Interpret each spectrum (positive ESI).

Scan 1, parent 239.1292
Dominant (over 20%)	105.0329 [C7H5O+]	163.0758 [C10H11O2+ (C3H8O2 lost)]	164.0782
Intermediate (5 to 20%)	106.0348	121.0991 [C9H13+]
Minor (up to 5%)	95.0837	105.0781	135.1168	166.0965	239.1289 [C13H19O4+ (precursor)]
Which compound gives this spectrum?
C13H19O4+; most likely C13H18O4 as [M+H]+. No structure assigned. RT = 3.9 min.
Candidates for C13H18O4 [M+H]+, with the chance of each: 1-(2-hydroxypropoxy)propan-2-yl benzoate, CC(O)COCC(C)OC(=O)c1ccccc1, p=0.30 | 3-(3-hydroxypropoxy)propyl benzoate, O=C(OCCCOCCCO)c1ccccc1, p=0.12 | 2-(2-hydroxypropoxy)propyl benzoate, CC(O)COC(C)COC(=O)c1ccccc1, p=0.06 | 1-(1-hydroxypropan-2-yloxy)propan-2-yl benzoate, CC(CO)OCC(C)OC(=O)c1ccccc1, p=0.06 | 2-(1-hydroxypropan-2-yloxy)propyl benzoate, CC(CO)OC(C)COC(=O)c1ccccc1, p=0.03 | none of these, p=0.43

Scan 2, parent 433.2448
Dominant (over 20%)	227.1274 [C12H19O4+]	245.1378 [C12H21O5+]	397.2203 [C21H33O7+ (2 H2O lost)]	415.2323 [C21H35O8+ (H2O lost)]
Intermediate (5 to 20%)	125.0952 [C8H13O+]	228.1283	246.1445	414.2222	416.2390	417.2348
Which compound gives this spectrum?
Tentative composition C21H37O9+. RT = 4.3 min

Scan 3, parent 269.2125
Dominant (over 20%)	169.1573 [C11H21O+]	209.1889 [C14H25O+ (C2H4O2 lost)]	269.2099 [C16H29O3+ (precursor)]
Intermediate (5 to 20%)	109.1015 [C8H13+]	135.1184	151.1472 [C11H19+]	223.2062 [C15H27O+ (CH2O2 lost)]	227.2045	251.1981 [C16H27O2+ (H2O lost)]	267.1533
Which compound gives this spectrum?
Ion formula C16H29O3+; adduct and structure open. RT = 5.4 min

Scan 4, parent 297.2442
Dominant (over 20%)	147.1158 [C11H15+]	153.1261 [C10H17O+]	243.2096 [C18H27+ (3 H2O lost)]	257.2459	279.2307 [C18H31O2+ (H2O lost)]
Intermediate (5 to 20%)	165.1298	245.2198	251.2321	261.2210 [C18H29O+ (2 H2O lost)]	275.2599
What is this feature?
Ion formula C18H33O3+; adduct and structure open. RT = 6.2 min

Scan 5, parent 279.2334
Dominant (over 20%)	95.0855 [C7H11+]	109.1012 [C8H13+]	121.1018 [C9H13+]	135.1166 [C10H15+]	161.1324 [C12H17+]	181.1234 [C11H17O2+ (C7H14 lost)]	243.2090 [C18H27+ (2 H2O lost)]	244.2155	261.2224 [C18H29O+ (H2O lost)]	279.2314 [C18H31O2+ (precursor)]
Best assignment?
Ion formula C18H31O2+; adduct and structure open. Class: Fatty Acyls. RT = 7.0 min

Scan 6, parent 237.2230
Dominant (over 20%)	109.1012 [C8H13+]	135.1166 [C10H15+]	149.1343	219.2106 [C16H27+ (H2O lost)]	237.2212 [C16H29O+ (precursor)]
Intermediate (5 to 20%)	121.1006 [C9H13+]	123.1156 [C9H15+]	136.1186	137.1333 [C10H17+]	163.1497
What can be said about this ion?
Ion formula C16H29O+; adduct and structure open. RT = 7.1 min

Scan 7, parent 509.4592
Dominant (over 20%)	219.2110 [C16H27+]	237.2213 [C16H29O+]	238.2238	255.2317 [C16H31O2+]
Intermediate (5 to 20%)	139.1115 [C9H15O+]	143.1057 [C8H15O2+]	163.1473 [C12H19+]	256.2357	473.4331 [C32H57O2+ (2 H2O lost)]	491.4417 [C32H59O3+ (H2O lost)]
Best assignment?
Ion formula C32H61O4+; adduct and structure open. RT = 7.2 min

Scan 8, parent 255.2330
Dominant (over 20%)	109.1013 [C8H13+]	121.1009 [C9H13+]	125.0951 [C8H13O+]	135.1183	139.1114 [C9H15O+]	149.1326	163.1487	219.2113 [C16H27+ (2 H2O lost)]	220.2146	237.2208 [C16H29O+ (H2O lost)]
Best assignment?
Ion formula C16H31O2+; adduct and structure open. RT = 7.2 min

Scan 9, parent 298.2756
Dominant (over 20%)	257.2473 [C16H33O2+ (C2H3N lost)]	258.2504	275.2574
Intermediate (5 to 20%)	103.0759 [C5H11O2+]	221.2202	239.2353 [C16H31O+ (C2H5NO lost)]	259.2559
Minor (up to 5%)	101.0595 [C5H9O2+]	145.1229	276.2635
What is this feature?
Ion formula C18H36NO2+; adduct and structure open. RT = 7.6 min

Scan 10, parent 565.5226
Dominant (over 20%)	247.2410 [C18H31+]	265.2523 [C18H33O+]	266.2577	283.2617 [C18H35O2+]
Intermediate (5 to 20%)	109.1011 [C8H13+]	171.1389 [C10H19O2+]	267.2596	284.2677	529.4986 [C36H65O2+ (2 H2O lost)]	547.5031 [C36H67O3+ (H2O lost)]
What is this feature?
Ion formula C36H69O4+; adduct and structure open. RT = 7.7 min

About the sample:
Sample origin: Homo sapiens
Instrument: maXis
This injection: material: skin swab
Title: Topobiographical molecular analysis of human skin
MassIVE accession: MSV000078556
